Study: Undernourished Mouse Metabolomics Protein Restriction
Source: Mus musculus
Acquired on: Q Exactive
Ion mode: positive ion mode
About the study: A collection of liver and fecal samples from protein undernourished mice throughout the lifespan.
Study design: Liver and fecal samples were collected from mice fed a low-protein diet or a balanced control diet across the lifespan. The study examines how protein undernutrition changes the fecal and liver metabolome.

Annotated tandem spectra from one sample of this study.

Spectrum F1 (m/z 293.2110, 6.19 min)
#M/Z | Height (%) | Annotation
55.0544 | 24 | C4H7+
67.0542 | 26 | C5H7+
79.0542 | 28 | C6H7+
81.0698 | 36 | C6H9+
93.0700 | 26 | C7H9+
95.0490 | 52 | C6H7O+
95.0853 | 31 | C7H11+
151.1116 | 80 | C10H15O+
275.2000 | 48 | C18H27O2+ (H2O lost)
293.2110 | 100 | C18H29O3+ (precursor)
Result: Ion formula C18H29O3+; adduct and structure open.

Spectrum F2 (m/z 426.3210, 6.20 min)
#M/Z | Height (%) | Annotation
95.0854 | 9 | C7H11+
105.0697 | 8 | C8H9+
107.0855 | 9 | C8H11+
119.0854 | 8 | C9H11+
145.1008 | 11 | C11H13+
159.1166 | 8 | C12H15+
199.1477 | 8 | C15H19+
213.1633 | 11 | C16H21+
355.2622 | 100 | C24H35O2+ (H9NO3 lost)
373.2726 | 53 | C24H37O3+ (2 H2O + NH3 lost)
Result: Neutral formula C24H40O5 ([M+NH4]+); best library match cholic acid, SMILES CC(CCC(=O)O)C1CCC2C3C(O)CC4CC(O)CCC4(C)C3CC(O)C12C.

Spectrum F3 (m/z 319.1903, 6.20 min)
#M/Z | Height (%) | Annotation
55.0545 | 8 | C4H7+
137.0959 | 12 | C9H13O+
149.0960 | 14 | C10H13O+
165.0909 | 100 | C10H13O2+
177.0910 | 10 | C11H13O2+
189.0907 | 9 | C12H13O2+
203.1064 | 28 | C13H15O2+
283.1688 | 20 | C19H23O2+ (2 H2O lost)
301.1795 | 29 | C19H25O3+ (H2O lost)
319.1902 | 16 | C19H27O4+ (precursor)
Result: Ion formula C19H27O4+; adduct and structure open.

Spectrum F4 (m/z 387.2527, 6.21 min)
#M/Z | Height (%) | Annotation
97.0647 | 17 | C6H9O+
155.0853 | 29 | C12H11+
169.1012 | 15 | C13H13+
173.0959 | 20 | C12H13O+
183.1166 | 28 | C14H15+
195.1167 | 18 | C15H15+
210.1400 | 15 | C16H18+•
311.1999 | 29 | C21H27O2+ (C3H8O2 lost)
369.2415 | 100 | C24H33O3+ (H2O lost)
387.2519 | 47 | C24H35O4+ (precursor)
Result: Ion formula C24H35O4+; adduct and structure open.
Ranked candidates: 30% 12alpha-hydroxy-3-oxochola-4,6-dien-24-oate, CC(CCC(=O)O)C1CCC2C3C=CC4=CC(=O)CCC4(C)C3CC(O)C12C as [M+H]+; 5% 7alpha,12alpha-dihydroxy-3-oxochol-4-en-24-oate, CC(CCC(=O)O)C1CCC2C3C(O)CC4=CC(=O)CCC4(C)C3CC(O)C12C as [M+H-H2O]+; 65% not listed

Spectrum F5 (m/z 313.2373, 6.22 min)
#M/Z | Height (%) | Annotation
55.0545 | 25 | C4H7+
67.0542 | 40 | C5H7+
71.0855 | 35 | C5H11+
81.0698 | 32 | C6H9+
93.0698 | 26 | C7H9+
95.0854 | 24 | C7H11+
99.0803 | 34 | C6H11O+
141.1273 | 41 | 
277.2155 | 68 | C18H29O2+ (2 H2O lost)
295.2262 | 100 | C18H31O3+ (H2O lost)
Result: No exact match. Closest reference: FA 18:2;O3 ([M+H-H2O]+ 311.2217), shifted by +2.0157 (+H2). That gives C18H33O4+. Reads as two more hydrogens (a reduced form). The scaffold is a hypothesis.

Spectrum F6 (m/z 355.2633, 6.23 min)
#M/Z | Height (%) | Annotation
81.0698 | 16 | C6H9+
93.0699 | 13 | C7H9+
95.0854 | 17 | C7H11+
105.0698 | 19 | C8H9+
107.0854 | 19 | C8H11+
119.0855 | 15 | C9H11+
145.1009 | 15 | C11H13+
159.1163 | 13 | C12H15+
213.1629 | 13 | C16H21+
355.2624 | 100 | C24H35O2+ (precursor)
Result: Ion formula C24H35O2+; adduct and structure open. May be an in-source fragment.

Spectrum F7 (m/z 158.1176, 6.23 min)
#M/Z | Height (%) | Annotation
56.0497 | 40 | C3H6N+
57.0700 | 8 | C4H9+
69.0699 | 20 | C5H9+ (C3H7NO2 lost)
70.0651 | 11 | C4H8N+ (C4H8O2 lost)
86.0963 | 41 | C5H12N+ (C3H4O2 lost)
102.0549 | 25 | C4H8NO2+ (C4H8 lost)
102.0912 | 21 | C5H12NO+ (C3H4O lost)
112.1120 | 100 | C7H14N+ (CH2O2 lost)
130.1225 | 8 | C7H16NO+ (CO lost)
158.1175 | 18 | C8H16NO2+ (precursor)
Result: C8H16NO2+; most likely C8H15NO2 as [M+H]+. No structure assigned.
Ranked candidates for C8H15NO2 [M+H]+: 13% 2-(ethenylamino)-4-methylpentanoic acid, C=CNC(CC(C)C)C(=O)O; 4% 2-methyl-4-(2-methylpropyl)-1,3-oxazolidin-5-one, CC(C)CC1NC(C)OC1=O; 83% not listed

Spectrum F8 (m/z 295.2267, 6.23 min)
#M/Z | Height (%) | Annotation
55.0544 | 43 | C4H7+
67.0542 | 65 | C5H7+
71.0854 | 35 | C5H11+
81.0698 | 67 | C6H9+
93.0698 | 48 | C7H9+
95.0855 | 37 | C7H11+
99.0803 | 33 | C6H11O+
151.1114 | 35 | C10H15O+
277.2157 | 100 | C18H29O2+ (H2O lost)
295.2261 | 81 | C18H31O3+ (precursor)
Result: Ion formula C18H31O3+; adduct and structure open.

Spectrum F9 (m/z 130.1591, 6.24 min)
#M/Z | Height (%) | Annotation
57.0701 | 7 | C4H9+ (C4H11N lost)
74.0235 | 9 | 
74.0964 | 7 | C4H12N+ (C4H8 lost)
77.9987 | 2 | 
84.0443 | 2 | 
84.0807 | 8 | 
87.0040 | 14 | 
88.1120 | 55 | C5H14N+ (C3H6 lost)
113.9636 | 4 | 
130.1590 | 100 | C8H20N+ (precursor)
Result: Ion formula C8H20N+; adduct and structure open.

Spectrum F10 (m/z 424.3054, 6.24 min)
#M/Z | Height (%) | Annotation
107.0854 | 6 | C8H11+
119.0854 | 6 | C9H11+
145.1010 | 7 | C11H13+
157.1012 | 6 | C12H13+
159.1168 | 8 | C12H15+
335.2361 | 9 | C24H31O+ (H11NO4 lost)
353.2465 | 36 | C24H33O2+ (H9NO3 lost)
371.2571 | 100 | C24H35O3+ (2 H2O + NH3 lost)
389.2678 | 10 | 
424.3049 | 15 | C24H42NO5+ (precursor)
Result: Neutral formula C24H38O5 ([M+NH4]+); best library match 3-Dehydrocholic acid, SMILES CC(CCC(=O)O)C1CCC2C3C(O)CC4CC(=O)CCC4(C)C3CC(O)C12C.

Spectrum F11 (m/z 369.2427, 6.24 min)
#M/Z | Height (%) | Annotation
81.0699 | 13 | C6H9+
93.0698 | 12 | C7H9+
95.0855 | 14 | C7H11+
105.0698 | 20 | C8H9+
145.1013 | 11 | C11H13+
155.0854 | 13 | C12H11+
173.0959 | 20 | C12H13O+
197.1320 | 14 | C15H17+
233.1538 | 13 | 
369.2416 | 100 | C24H33O3+ (precursor)
Result: Level 3: related to the [M+H-H2O]+ ion of Canrenoic acid, CC12CCC(=O)C=C1C=CC1C2CCC2(C)C1CCC2(O)CCC(=O)O, with +C2H4 (+28.0313 Da). That gives C24H33O3+. The formula is firmer than the structure.

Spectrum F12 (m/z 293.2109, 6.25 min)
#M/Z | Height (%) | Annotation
55.0544 | 26 | C4H7+
67.0543 | 39 | C5H7+
79.0542 | 26 | C6H7+
81.0698 | 39 | C6H9+
93.0701 | 24 | C7H9+
95.0490 | 61 | C6H7O+
95.0854 | 29 | C7H11+
151.1116 | 66 | C10H15O+
275.2003 | 49 | C18H27O2+ (H2O lost)
293.2108 | 100 | C18H29O3+ (precursor)
Result: Ion formula C18H29O3+; adduct and structure open.

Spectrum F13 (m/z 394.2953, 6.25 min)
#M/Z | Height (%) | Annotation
81.0697 | 19 | C6H9+
107.0853 | 16 | C8H11+
213.1022 | 18 | 
229.1342 | 26 | 
273.1230 | 37 | 
288.1466 | 52 | 
321.1588 | 38 | 
323.2359 | 20 | C23H31O+ (H9NO3 lost)
359.2569 | 100 | C23H35O3+ (H2O + NH3 lost)
377.2681 | 53 | C23H37O4+ (NH3 lost)
Result: Ion formula C23H40NO4+; adduct and structure open.

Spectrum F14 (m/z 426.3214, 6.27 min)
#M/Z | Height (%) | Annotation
81.0698 | 7 | C6H9+
105.0699 | 9 | C8H9+
119.0856 | 10 | C9H11+
133.1012 | 8 | C10H13+
145.1010 | 10 | C11H13+
159.1167 | 9 | C12H15+
199.1480 | 8 | C15H19+
213.1635 | 9 | C16H21+
355.2625 | 100 | C24H35O2+ (H9NO3 lost)
373.2729 | 45 | C24H37O3+ (2 H2O + NH3 lost)
Result: cholic acid, C24H40O5, [M+NH4]+, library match (level 2). SMILES CC(CCC(=O)O)C1CCC2C3C(O)CC4CC(O)CCC4(C)C3CC(O)C12C

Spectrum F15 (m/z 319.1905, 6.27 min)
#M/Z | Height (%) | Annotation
93.0699 | 11 | C7H9+
137.0960 | 13 | C9H13O+
149.0961 | 16 | C10H13O+
165.0910 | 100 | C10H13O2+
177.0908 | 11 | C11H13O2+
189.0910 | 10 | C12H13O2+
203.1066 | 25 | C13H15O2+
283.1691 | 23 | C19H23O2+ (2 H2O lost)
301.1801 | 33 | C19H25O3+ (H2O lost)
319.1908 | 14 | C19H27O4+ (precursor)
Result: Ion formula C19H27O4+; adduct and structure open.

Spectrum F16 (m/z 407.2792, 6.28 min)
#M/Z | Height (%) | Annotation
67.0543 | 38 | C5H7+
81.0699 | 47 | C6H9+
93.0699 | 53 | C7H9+
95.0855 | 72 | C7H11+
105.0699 | 41 | C8H9+
107.0856 | 48 | C8H11+
335.2358 | 37 | C24H31O+ (H8O4 lost)
353.2465 | 99 | C24H33O2+ (3 H2O lost)
371.2574 | 48 | C24H35O3+ (2 H2O lost)
407.2787 | 100 | C24H39O5+ (precursor)
Result: C24H39O5+; most likely C24H38O5 as [M+H]+. No structure assigned. Class: Steroids and steroid derivatives.
Ranked candidates for C24H38O5 [M+H]+: 14% CC(CCC(=O)O)C1CCC2C3C(=O)C(O)C4CC(O)CCC4(C)C3CCC12C; 6% 3alpha,12beta-Dihydroxy-11-oxo-5beta-cholan-24-oic Acid, CC(CCC(=O)O)C1CCC2C3CCC4CC(O)CCC4(C)C3C(=O)C(O)C12C; 4% 7-Ketodeoxycholic acid, CC(CCC(=O)O)C1CCC2C3C(=O)CC4CC(O)CCC4(C)C3CC(O)C12C; 4% CC(CCC(=O)O)C1CCC2C3CCC4CC(O)CCC4(C)C3CC(=O)OC12C; 72% not listed

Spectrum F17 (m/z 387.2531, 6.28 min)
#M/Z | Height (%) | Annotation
105.0698 | 20 | C8H9+
155.0853 | 22 | C12H11+
169.1009 | 13 | C13H13+
173.0959 | 16 | C12H13O+
183.1167 | 22 | C14H15+
195.1168 | 13 | C15H15+
210.1401 | 13 | C16H18+•
311.1998 | 28 | C21H27O2+ (C3H8O2 lost)
369.2414 | 100 | C24H33O3+ (H2O lost)
387.2518 | 47 | C24H35O4+ (precursor)
Result: Ion formula C24H35O4+; adduct and structure open.
Ranked candidates: 30% 12alpha-hydroxy-3-oxochola-4,6-dien-24-oate, CC(CCC(=O)O)C1CCC2C3C=CC4=CC(=O)CCC4(C)C3CC(O)C12C as [M+H]+; 5% 7alpha,12alpha-dihydroxy-3-oxochol-4-en-24-oate, CC(CCC(=O)O)C1CCC2C3C(O)CC4=CC(=O)CCC4(C)C3CC(O)C12C as [M+H-H2O]+; 65% not listed

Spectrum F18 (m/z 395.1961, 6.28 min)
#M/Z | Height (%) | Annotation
107.0490 | 42 | C7H7O+
124.0756 | 11 | C7H10NO+
212.1067 | 16 | C14H14NO+
226.1221 | 20 | C15H16NO+
229.1333 | 49 | C14H17N2O+
271.1194 | 40 | C16H17NO3+•
272.1279 | 27 | C16H18NO3+
288.1464 | 10 | C16H20N2O3+•
289.1540 | 86 | C16H21N2O3+
395.1952 | 100 | C23H27N2O4+ (precursor)
Result: C23H27N2O4+; most likely C23H26N2O4 as [M+H]+. No structure assigned.

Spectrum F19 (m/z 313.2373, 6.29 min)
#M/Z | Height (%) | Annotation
55.0544 | 27 | C4H7+
67.0542 | 40 | C5H7+
71.0855 | 28 | C5H11+
81.0698 | 36 | C6H9+
93.0698 | 26 | C7H9+
95.0854 | 31 | C7H11+
109.1011 | 25 | C8H13+
141.1273 | 30 | C9H17O+
277.2156 | 60 | C18H29O2+ (2 H2O lost)
295.2263 | 100 | C18H31O3+ (H2O lost)
Result: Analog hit: FA 18:3;O | [M+H]+ | delta +18.0106 | +H2O. That gives C18H33O4+. Suggests water added: a hydrated form, or a less dehydrated ion of the same compound. The link is tentative.

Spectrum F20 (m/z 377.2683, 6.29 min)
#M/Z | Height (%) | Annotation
81.0698 | 14 | C6H9+
93.0698 | 16 | C7H9+
95.0854 | 16 | C7H11+
105.0698 | 12 | C8H9+
107.0856 | 13 | C8H11+
119.0855 | 13 | C9H11+
121.1012 | 11 | C9H13+
323.2362 | 20 | C23H31O+ (3 H2O lost)
341.2461 | 12 | C23H33O2+ (2 H2O lost)
359.2571 | 100 | C23H35O3+ (H2O lost)
Result: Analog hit: Alfaxalone | CC(=O)C1CCC2C3CCC4CC(O)CCC4(C)C3C(=O)CC12C | [M+H]+ | delta +44.0262 | +C2H4O. So [M+H]+ of C23H36O4. Treat the relationship as a lead only.

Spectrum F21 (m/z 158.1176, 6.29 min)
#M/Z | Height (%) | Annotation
56.0497 | 43 | C3H6N+
57.0700 | 19 | C4H9+
69.0698 | 22 | C5H9+ (C3H7NO2 lost)
70.0651 | 7 | C4H8N+ (C4H8O2 lost)
86.0963 | 43 | C5H12N+ (C3H4O2 lost)
102.0548 | 23 | C4H8NO2+ (C4H8 lost)
102.0912 | 44 | C5H12NO+ (C3H4O lost)
112.1120 | 100 | C7H14N+ (CH2O2 lost)
130.1229 | 6 | C7H16NO+ (CO lost)
158.1177 | 17 | C8H16NO2+ (precursor)
Result: C8H16NO2+; most likely C8H15NO2 as [M+H]+. No structure assigned.
Ranked candidates for C8H15NO2 [M+H]+: 13% 2-(ethenylamino)-4-methylpentanoic acid, C=CNC(CC(C)C)C(=O)O; 4% 2-methyl-4-(2-methylpropyl)-1,3-oxazolidin-5-one, CC(C)CC1NC(C)OC1=O; 83% not listed

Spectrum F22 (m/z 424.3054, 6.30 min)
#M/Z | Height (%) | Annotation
95.0854 | 5 | C7H11+
119.0854 | 6 | C9H11+
145.1009 | 7 | C11H13+
159.1167 | 7 | C12H15+
211.1478 | 6 | C16H19+
335.2361 | 10 | C24H31O+ (H11NO4 lost)
353.2466 | 33 | C24H33O2+ (H9NO3 lost)
371.2571 | 100 | C24H35O3+ (2 H2O + NH3 lost)
389.2675 | 6 | 
424.3048 | 14 | C24H42NO5+ (precursor)
Result: 3-Dehydrocholic acid, C24H38O5, [M+NH4]+, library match (level 2). SMILES CC(CCC(=O)O)C1CCC2C3C(O)CC4CC(=O)CCC4(C)C3CC(O)C12C

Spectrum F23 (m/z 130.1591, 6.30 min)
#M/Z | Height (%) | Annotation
57.0701 | 6 | C4H9+ (C4H11N lost)
74.0236 | 7 | 
74.0963 | 7 | C4H12N+ (C4H8 lost)
77.9986 | 5 | 
84.0443 | 3 | 
84.0808 | 6 | 
87.0040 | 12 | 
88.1120 | 51 | C5H14N+ (C3H6 lost)
113.9635 | 3 | 
130.1590 | 100 | C8H20N+ (precursor)
Result: Ion formula C8H20N+; adduct and structure open.

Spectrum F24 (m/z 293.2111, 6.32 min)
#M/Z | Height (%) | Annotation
55.0545 | 41 | C4H7+
67.0543 | 47 | C5H7+
79.0541 | 40 | C6H7+
81.0697 | 38 | C6H9+
95.0490 | 64 | C6H7O+
95.0854 | 36 | C7H11+
107.0854 | 36 | C8H11+
151.1116 | 58 | C10H15O+
275.2001 | 88 | C18H27O2+ (H2O lost)
293.2109 | 100 | C18H29O3+ (precursor)
Result: Ion formula C18H29O3+; adduct and structure open.

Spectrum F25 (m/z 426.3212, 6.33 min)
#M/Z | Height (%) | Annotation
95.0854 | 8 | C7H11+
105.0698 | 9 | C8H9+
107.0854 | 9 | C8H11+
119.0854 | 10 | C9H11+
133.1010 | 8 | C10H13+
145.1010 | 11 | C11H13+
159.1166 | 9 | C12H15+
213.1635 | 10 | C16H21+
355.2622 | 100 | C24H35O2+ (H9NO3 lost)
373.2726 | 50 | C24H37O3+ (2 H2O + NH3 lost)
Result: Putatively cholic acid (C24H40O5, [M+NH4]+): OC1CCC2(C)C(C1)CC(O)C1C2CC(O)C2(C)C(C(C)CCC(=O)O)CCC12

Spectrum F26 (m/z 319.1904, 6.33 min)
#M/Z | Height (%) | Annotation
93.0697 | 10 | C7H9+
137.0959 | 12 | C9H13O+
149.0959 | 16 | C10H13O+
165.0908 | 100 | C10H13O2+
177.0909 | 11 | C11H13O2+
189.0910 | 10 | C12H13O2+
203.1064 | 31 | C13H15O2+
283.1688 | 22 | C19H23O2+ (2 H2O lost)
301.1802 | 34 | C19H25O3+ (H2O lost)
319.1897 | 16 | C19H27O4+ (precursor)
Result: C19H27O4+; most likely C19H26O4 as [M+H]+. No structure assigned.
Ranked candidates for C19H26O4 [M+H]+: 12% Cc1c(C)c2c(c(C)c1O)C=CC(C)(CCCC(C)C(=O)O)O2 (in silico); 88% not listed

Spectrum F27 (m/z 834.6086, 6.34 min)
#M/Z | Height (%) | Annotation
95.0855 | 9 | C7H11+
107.0853 | 8 | C8H11+
119.0855 | 8 | C9H11+
133.1012 | 8 | C10H13+
145.1009 | 11 | C11H13+
159.1166 | 10 | C12H15+
213.1629 | 11 | C16H21+
355.2623 | 100 | C24H35O2+
373.2728 | 75 | C24H37O3+
426.3202 | 32 | C24H44NO5+
Result: Ion formula C48H84NO10+; adduct and structure open.

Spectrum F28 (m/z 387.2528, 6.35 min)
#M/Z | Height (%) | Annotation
97.0648 | 12 | C6H9O+
105.0698 | 15 | C8H9+
155.0853 | 24 | C12H11+
173.0959 | 18 | C12H13O+
183.1166 | 22 | C14H15+
195.1166 | 14 | C15H15+
210.1401 | 15 | C16H18+•
311.1998 | 27 | C21H27O2+ (C3H8O2 lost)
369.2415 | 100 | C24H33O3+ (H2O lost)
387.2519 | 46 | C24H35O4+ (precursor)
Result: Ion formula C24H35O4+; adduct and structure open.
Ranked candidates: 30% 12alpha-hydroxy-3-oxochola-4,6-dien-24-oate, CC(CCC(=O)O)C1CCC2C3C=CC4=CC(=O)CCC4(C)C3CC(O)C12C as [M+H]+; 5% 7alpha,12alpha-dihydroxy-3-oxochol-4-en-24-oate, CC(CCC(=O)O)C1CCC2C3C(O)CC4=CC(=O)CCC4(C)C3CC(O)C12C as [M+H-H2O]+; 65% not listed

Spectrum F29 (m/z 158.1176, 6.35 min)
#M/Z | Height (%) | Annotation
56.0497 | 41 | C3H6N+
57.0701 | 5 | C4H9+
69.0699 | 21 | C5H9+ (C3H7NO2 lost)
70.0652 | 9 | C4H8N+ (C4H8O2 lost)
86.0963 | 41 | C5H12N+ (C3H4O2 lost)
102.0548 | 23 | C4H8NO2+ (C4H8 lost)
102.0912 | 12 | C5H12NO+ (C3H4O lost)
112.1120 | 100 | C7H14N+ (CH2O2 lost)
130.1227 | 8 | C7H16NO+ (CO lost)
158.1174 | 17 | C8H16NO2+ (precursor)
Result: C8H16NO2+; most likely C8H15NO2 as [M+H]+. No structure assigned.
Ranked candidates for C8H15NO2 [M+H]+: 13% 2-(ethenylamino)-4-methylpentanoic acid, C=CNC(CC(C)C)C(=O)O; 4% 2-methyl-4-(2-methylpropyl)-1,3-oxazolidin-5-one, CC(C)CC1NC(C)OC1=O; 83% not listed

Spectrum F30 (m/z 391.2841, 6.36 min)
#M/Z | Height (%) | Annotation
81.0698 | 22 | C6H9+
93.0699 | 16 | C7H9+
95.0855 | 21 | C7H11+
105.0698 | 27 | C8H9+
107.0855 | 16 | C8H11+
119.0854 | 15 | C9H11+
133.1011 | 16 | C10H13+
159.1169 | 32 | C12H15+
355.2623 | 100 | C24H35O2+ (2 H2O lost)
373.2727 | 50 | C24H37O3+ (H2O lost)
Result: C24H39O4+; most likely C24H38O4 as [M+H]+. No structure assigned.
Ranked candidates for C24H38O4 [M+H]+: 9% CC(CCC(=O)O)C1CCC2C3CC(=O)C4CC(O)CCC4(C)C3CCC12C; 5% 3beta,7beta-Dihydroxychol-5-en-24-oic Acid, CC(CCC(=O)O)C1CCC2C3C(O)C=C4CC(O)CCC4(C)C3CCC12C; 86% not listed

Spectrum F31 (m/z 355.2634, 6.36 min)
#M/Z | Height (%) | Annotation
81.0698 | 15 | C6H9+
93.0698 | 14 | C7H9+
105.0699 | 16 | C8H9+
107.0855 | 22 | C8H11+
119.0854 | 18 | C9H11+
133.1011 | 13 | C10H13+
145.1009 | 16 | C11H13+
147.1165 | 12 | C11H15+
159.1168 | 13 | C12H15+
355.2623 | 100 | C24H35O2+ (precursor)
Result: The ion is best explained as C24H35O2+. Possibly an in-source product of F25.

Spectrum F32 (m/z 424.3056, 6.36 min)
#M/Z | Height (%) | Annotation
93.0697 | 7 | C7H9+
95.0855 | 6 | C7H11+
105.0696 | 7 | C8H9+
145.1008 | 6 | C11H13+
159.1169 | 7 | C12H15+
335.2357 | 12 | C24H31O+ (H11NO4 lost)
353.2468 | 37 | C24H33O2+ (H9NO3 lost)
371.2571 | 100 | C24H35O3+ (2 H2O + NH3 lost)
389.2669 | 11 | 
424.3055 | 16 | C24H42NO5+ (precursor)
Result: Formula C24H38O5, ion [M+NH4]+. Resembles 3-Dehydrocholic acid (CC(CCC(=O)O)C1CCC2C3C(O)CC4CC(=O)CCC4(C)C3CC(O)C12C) but not peak for peak; possibly an isomer.

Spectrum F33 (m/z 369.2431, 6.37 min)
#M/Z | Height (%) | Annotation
81.0698 | 13 | C6H9+
95.0853 | 14 | C7H11+
105.0697 | 22 | C8H9+
131.0853 | 13 | C10H11+
145.1010 | 12 | C11H13+
173.0958 | 20 | C12H13O+
197.1326 | 15 | C15H17+
233.1535 | 14 | 
351.2301 | 12 | C24H31O2+ (H2O lost)
369.2415 | 100 | C24H33O3+ (precursor)
Result: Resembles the [M+H-H2O]+ spectrum of Canrenoic acid (CC12CCC(=O)C=C1C=CC1C2CCC2(C)C1CCC2(O)CCC(=O)O, m/z 341.2111); the precursor differs by +C2H4. That gives C24H33O3+. The formula is firmer than the structure. May be an in-source fragment of F28.

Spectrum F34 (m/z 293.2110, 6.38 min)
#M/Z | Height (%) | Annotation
55.0544 | 36 | C4H7+
67.0543 | 45 | C5H7+
79.0541 | 33 | C6H7+
81.0698 | 40 | C6H9+
93.0698 | 37 | C7H9+
95.0489 | 59 | C6H7O+
107.0490 | 41 | C7H7O+
151.1116 | 64 | C10H15O+
275.2000 | 61 | C18H27O2+ (H2O lost)
293.2107 | 100 | C18H29O3+ (precursor)
Result: Ion formula C18H29O3+; adduct and structure open.

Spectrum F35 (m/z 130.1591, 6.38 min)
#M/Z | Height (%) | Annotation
57.0701 | 6 | C4H9+ (C4H11N lost)
74.0235 | 8 | 
74.0963 | 8 | C4H12N+ (C4H8 lost)
77.9986 | 3 | 
84.0807 | 7 | 
86.0963 | 2 | 
87.0039 | 10 | 
88.1120 | 53 | C5H14N+ (C3H6 lost)
113.9637 | 3 | 
130.1589 | 100 | C8H20N+ (precursor)
Result: Ion formula C8H20N+; adduct and structure open.

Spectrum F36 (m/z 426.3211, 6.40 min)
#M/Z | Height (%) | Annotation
81.0697 | 8 | C6H9+
95.0854 | 8 | C7H11+
105.0698 | 8 | C8H9+
107.0854 | 10 | C8H11+
119.0854 | 9 | C9H11+
145.1011 | 11 | C11H13+
159.1167 | 8 | C12H15+
213.1633 | 11 | C16H21+
355.2622 | 100 | C24H35O2+ (H9NO3 lost)
373.2729 | 46 | C24H37O3+ (2 H2O + NH3 lost)
Result: Neutral formula C24H40O5 ([M+NH4]+); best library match cholic acid, SMILES CC(CCC(=O)O)C1CCC2C3C(O)CC4CC(O)CCC4(C)C3CC(O)C12C.

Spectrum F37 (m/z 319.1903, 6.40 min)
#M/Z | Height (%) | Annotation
93.0698 | 9 | C7H9+
137.0960 | 11 | C9H13O+
149.0959 | 14 | C10H13O+
165.0909 | 100 | C10H13O2+
177.0911 | 10 | C11H13O2+
189.0910 | 10 | C12H13O2+
203.1064 | 27 | C13H15O2+
283.1689 | 21 | C19H23O2+ (2 H2O lost)
301.1803 | 31 | C19H25O3+ (H2O lost)
319.1897 | 12 | C19H27O4+ (precursor)
Result: Ion formula C19H27O4+; adduct and structure open.

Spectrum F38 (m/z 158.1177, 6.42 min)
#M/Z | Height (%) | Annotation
56.0497 | 41 | C3H6N+
57.0700 | 3 | 
69.0698 | 22 | C5H9+ (C3H7NO2 lost)
70.0651 | 8 | C4H8N+ (C4H8O2 lost)
86.0963 | 37 | C5H12N+ (C3H4O2 lost)
102.0549 | 20 | C4H8NO2+ (C4H8 lost)
102.0913 | 6 | C5H12NO+ (C3H4O lost)
112.1120 | 100 | C7H14N+ (CH2O2 lost)
130.1227 | 7 | C7H16NO+ (CO lost)
158.1175 | 16 | C8H16NO2+ (precursor)
Result: C8H16NO2+; most likely C8H15NO2 as [M+H]+. No structure assigned.
Ranked candidates for C8H15NO2 [M+H]+: 13% 2-(ethenylamino)-4-methylpentanoic acid, C=CNC(CC(C)C)C(=O)O; 4% 2-methyl-4-(2-methylpropyl)-1,3-oxazolidin-5-one, CC(C)CC1NC(C)OC1=O; 83% not listed
